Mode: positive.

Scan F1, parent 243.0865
+++ [above 33% of base peak]: 81.034 [C5H5O+]. ++ [8-33%]: 69.034 [C4H5O+]	95.050. + [below 8%]: 53.040 [C4H5+]	83.050	97.029 [C5H5O2+]	99.045 [C5H7O2+]	123.044	243.087 [C11H15O6+ (precursor)].
ID: Level 3: related to the [M+H]+ ion of 2-methyl-3-[(2S,3R,4S,5S,6R)-3,4,5-trihydroxy-6-(hydroxymethyl)oxan-2-yl]oxypyran-4-one, Cc1occc(=O)c1OC1OC(CO)C(O)C(O)C1O, with -CH2O2 (-46.0055 Da). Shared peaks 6, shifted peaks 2. So [M+H]+ of C11H14O6. The link is tentative. Energy setting: 27.5.

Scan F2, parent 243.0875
+++ [above 33% of base peak]: 172.087 [C10H10N3+ (loss of C2HNO2)]	243.088 [C12H11N4O2+ (precursor)]. ++ [8-33%]: 170.071 [C10H8N3+ (loss of C2H3NO2)]	198.066 [C11H8N3O+ (loss of CH3NO)]	216.077 [C11H10N3O2+ (loss of HCN)]. + [below 8%]: 103.055 [C8H7+]	118.065 [C8H8N+]	130.065 [C9H8N+]	145.076 [C9H9N2+ (loss of C3H2N2O2)]	200.082 [C11H10N3O+ (loss of HNCO)].
ID: Neutral formula C12H10N4O2 ([M+H]+); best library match lumichrome, SMILES Cc1cc2nc3[nH]c(=O)[nH]c(=O)c3nc2cc1C. Energy setting: 27.5.

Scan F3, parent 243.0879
+++ [above 33% of base peak]: 172.087 [C10H10N3+ (loss of C2HNO2)]	243.087 [C12H11N4O2+ (precursor)]. ++ [8-33%]: 197.079	198.066 [C11H8N3O+ (loss of CH3NO)]	216.077 [C11H10N3O2+ (loss of HCN)]. + [below 8%]: 91.055	145.076 [C9H9N2+ (loss of C3H2N2O2)]	169.084	170.071 [C10H8N3+ (loss of C2H3NO2)]	200.081 [C11H10N3O+ (loss of HNCO)].
ID: Formula C12H10N4O2, ion [M+H]+. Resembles lumichrome (Cc1cc2nc3[nH]c(=O)[nH]c(=O)c3nc2cc1C) but not peak for peak; possibly an isomer. Energy setting: 27.5.

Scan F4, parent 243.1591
+++ [above 33% of base peak]: 71.050 [C4H7O+]	95.050 [C6H7O+]	107.086 [C8H11+]	243.159 [C13H23O4+ (precursor)]. ++ [8-33%]: 81.071 [C6H9+]	121.101 [C9H13+]	137.096 [C9H13O+]	147.117 [C11H15+ (loss of C2H8O4)]	149.096 [C10H13O+ (loss of C3H10O3)]	165.128 [C11H17O+ (loss of C2H6O3)].
ID: Likely formula C13H22O4 ([M+H]+, ion C13H23O4+). Energy setting: 27.5.

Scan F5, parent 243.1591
+++ [above 33% of base peak]: 71.050 [C4H7O+]	95.050 [C6H7O+]	107.086 [C8H11+]	147.117 [C11H15+ (loss of C2H8O4)]	243.159 [C13H23O4+ (precursor)]. ++ [8-33%]: 81.071 [C6H9+]	95.086 [C7H11+]	121.101 [C9H13+]	198.149	226.144.
ID: Likely formula C13H22O4 ([M+H]+, ion C13H23O4+). Energy setting: 27.5.

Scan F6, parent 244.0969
+++ [above 33% of base peak]: 80.050 [C5H6N+]	123.044 [C7H7O2+]	244.097 [C14H14NO3+ (precursor)]. ++ [8-33%]: 95.050 [C6H7O+]	107.050 [C7H7O+]	119.049 [C8H7O+]	138.055 [C7H8NO2+]	147.044 [C9H7O2+ (loss of C5H7NO)]	165.055 [C9H9O3+ (loss of C5H5N)]	199.112.
ID: Composition C14H14NO3+; not identified further. Energy setting: 27.5.
Candidates for C14H13NO3 [M+H]+, with the chance of each: 3-(4-hydroxyphenyl)-2-pyridin-1-ium-1-ylpropanoic acid, O=C([O-])C(Cc1ccc(O)cc1)[n+]1ccccc1, p=30%; none of these, p=70%

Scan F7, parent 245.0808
+++ [above 33% of base peak]: 128.062 [C10H8+•]	153.070 [C12H9+ (loss of C2H4O4)]	169.065 [C12H9O+ (loss of C2H4O3)]	171.081 [C12H11O+ (loss of C2H2O3)]	181.065 [C13H9O+ (loss of CH2O2 + H2O)]	227.070 [C14H11O3+ (loss of H2O)]. ++ [8-33%]: 152.062 [C12H8+•]	157.065 [C11H9O+ (loss of C3H4O3)]	170.073 [C12H10O+•]	199.075 [C13H11O2+ (loss of CH2O2)].
ID: Likely formula C14H12O4 ([M+H]+, ion C14H13O4+). Energy setting: 27.5.

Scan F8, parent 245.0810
+++ [above 33% of base peak]: 128.062 [C10H8+•]	153.070 [C12H9+ (loss of C2H4O4)]	169.065 [C12H9O+ (loss of C2H4O3)]	171.081 [C12H11O+ (loss of C2H2O3)]	181.065 [C13H9O+ (loss of CH2O2 + H2O)]	227.070 [C14H11O3+ (loss of H2O)]. ++ [8-33%]: 152.062 [C12H8+•]	157.065 [C11H9O+ (loss of C3H4O3)]	170.073 [C12H10O+•]	199.075 [C13H11O2+ (loss of CH2O2)].
ID: Likely formula C14H12O4 ([M+H]+, ion C14H13O4+). Energy setting: 27.5.

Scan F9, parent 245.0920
+++ [above 33% of base peak]: 132.081 [C9H10N+]	159.092 [C10H11N2+ (loss of C3H2O3)]	185.071 [C11H9N2O+ (loss of C2H4O2)]	227.081 [C13H11N2O2+ (loss of H2O)]. ++ [8-33%]: 130.065 [C9H8N+]	142.065 [C10H8N+]	157.076 [C10H9N2+ (loss of C3H4O3)]	184.076 [C12H10NO+ (loss of CH3NO2)]	201.102 [C12H13N2O+ (loss of CO2)]	245.092 [C13H13N2O3+ (precursor)].
ID: Composition C13H13N2O3+; not identified further. Energy setting: 27.5.
Candidates for C13H12N2O3 [M+H]+, with the chance of each: O=C(O)CC(=O)NC=Cc1c[nH]c2ccccc12 (in silico), p=10%; 4-(1H-indol-3-yl)-2-oxopyrrolidine-3-carboxylic acid, O=C(O)C1C(=O)NCC1c1c[nH]c2ccccc12, p=8%; none of these, p=82%

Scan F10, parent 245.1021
+++ [above 33% of base peak]: 83.050 [C5H7O+]. ++ [8-33%]: 55.055 [C4H7+]	97.102 [C7H13+]	125.096 [C8H13O+]	189.112 [C9H17O4+ (loss of C2O2)]. + [below 8%]: 57.034 [C3H5O+]	69.034 [C4H5O+]	83.086 [C6H11+]	101.060 [C5H9O2+]	107.086 [C8H11+].
ID: Composition C11H17O6+; not identified further. Energy setting: 27.5.

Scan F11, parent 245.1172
+++ [above 33% of base peak]: 217.122 [C14H17O2+ (loss of CO)]	245.117 [C15H17O3+ (precursor)]. ++ [8-33%]: 175.075 [C11H11O2+ (loss of C4H6O)]	199.112 [C14H15O+ (loss of CH2O2)]	202.099 [C13H14O2+•]	203.070 [C12H11O3+ (loss of C3H6)]. + [below 8%]: 187.075 [C12H11O2+ (loss of C3H6O)]	209.096 [C15H13O+ (loss of 2 H2O)]	212.083 [C14H12O2+•]	227.106 [C15H15O2+ (loss of H2O)].
ID: Composition C15H17O3+; not identified further. Energy setting: 27.5.

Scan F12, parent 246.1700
+++ [above 33% of base peak]: 109.102 [C8H13+]	127.112 [C8H15O+]	197.117 [C11H17O3+ (loss of CH7NO)]. ++ [8-33%]: 67.055 [C5H7+]	81.071 [C6H9+]	88.077	91.055 [C7H7+]	95.086 [C7H11+]	147.044	179.106 [C11H15O2+ (loss of CH9NO2)].
ID: Likely formula C12H20O4 ([M+NH4]+, ion C12H24NO4+). Energy setting: 27.5.

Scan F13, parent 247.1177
+++ [above 33% of base peak]: 69.034 [C4H5O+]	85.029 [C4H5O2+]	85.065 [C5H9O+]. ++ [8-33%]: 81.034 [C5H5O+]	81.071 [C6H9+]	83.050 [C5H7O+]	95.050 [C6H7O+]	97.029 [C5H5O2+]	127.039 [C6H7O3+]	145.050 [C6H9O4+].
ID: Composition C11H19O6+; not identified further. Energy setting: 27.5.

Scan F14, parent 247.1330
+++ [above 33% of base peak]: 55.055 [C4H7+]	83.050 [C5H7O+]	147.081 [C10H11O+]. ++ [8-33%]: 91.055 [C7H7+]	93.070 [C7H9+]	119.086 [C9H11+]. + [below 8%]: 67.055 [C5H7+]	79.055 [C6H7+]	81.070 [C6H9+]	105.070 [C8H9+].
ID: Composition C15H19O3+; not identified further. Energy setting: 27.5.
Candidates for C15H20O4 [M+H-H2O]+, with the chance of each: CC=C(C)C(=O)OCC(C)(O)c1ccc(C)cc1O, p=10%; none of these, p=90%

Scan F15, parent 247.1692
+++ [above 33% of base peak]: 79.055 [C6H7+]	81.071 [C6H9+]	91.055 [C7H7+]	105.070 [C8H9+]	119.086 [C9H11+]	247.169 [C16H23O2+ (precursor)]. ++ [8-33%]: 93.070 [C7H9+]	121.029 [C7H5O2+]	131.086 [C10H11+]	145.101 [C11H13+].
ID: Composition C16H23O2+; not identified further. Energy setting: 27.5.

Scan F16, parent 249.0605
+++ [above 33% of base peak]: 69.034 [C4H5O+]	81.034 [C5H5O+]	85.029 [C4H5O2+]	87.008 [C3H3O3+]	97.029 [C5H5O2+]	109.029 [C6H5O2+]	127.039 [C6H7O3+]. ++ [8-33%]: 99.044 [C5H7O2+]	105.019 [C3H5O4+]	119.086.
ID: Composition C9H13O8+; not identified further. Energy setting: 27.5.
Candidates for C9H14O9 [M+H-H2O]+, with the chance of each: O=C(O)CC(=O)OCC1OC(O)C(O)C(O)C1O, p=27%; none of these, p=73%

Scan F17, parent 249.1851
+++ [above 33% of base peak]: 67.055 [C5H7+]	79.055 [C6H7+]	81.071 [C6H9+]	91.055 [C7H7+]	93.070 [C7H9+]	95.086 [C7H11+]	107.086 [C8H11+]	121.101 [C9H13+]	135.117 [C10H15+]	249.185 [C16H25O2+ (precursor)].
ID: Composition C16H25O2+; not identified further. Energy setting: 27.5.

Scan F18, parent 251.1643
+++ [above 33% of base peak]: 55.055 [C4H7+]	149.096 [C10H13O+]	179.107 [C11H15O2+ (loss of C4H8O)]	251.164 [C15H23O3+ (precursor)]. ++ [8-33%]: 83.050 [C5H7O+]	95.050 [C6H7O+]	98.985	107.086 [C8H11+]	125.060 [C7H9O2+]	135.081 [C9H11O+].
ID: Composition C15H23O3+; not identified further. Energy setting: 27.5.

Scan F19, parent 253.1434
+++ [above 33% of base peak]: 67.055 [C5H7+]	91.055 [C7H7+]	98.985	105.070 [C8H9+]	133.101 [C10H13+]. ++ [8-33%]: 57.034 [C3H5O+]	79.055 [C6H7+]	81.071 [C6H9+]	83.050 [C5H7O+]	100.112.
ID: Composition C14H21O4+; not identified further. Energy setting: 27.5.

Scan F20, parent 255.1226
+++ [above 33% of base peak]: 79.055 [C6H7+]	91.055 [C7H7+]	93.070 [C7H9+]	107.086 [C8H11+]	117.070 [C9H9+]	135.080 [C9H11O+]	255.123 [C13H19O5+ (precursor)]. ++ [8-33%]: 55.019 [C3H3O+]	57.034 [C3H5O+]	83.013 [C4H3O2+].
ID: Composition C13H19O5+; not identified further. Energy setting: 27.5.

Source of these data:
Organism listed for the study: Lygodium japonicum
Mass spectrometer: Q Exactive
Project: Reference metabolome of Lygodium japonicum, several tissues, redundant spectra removed
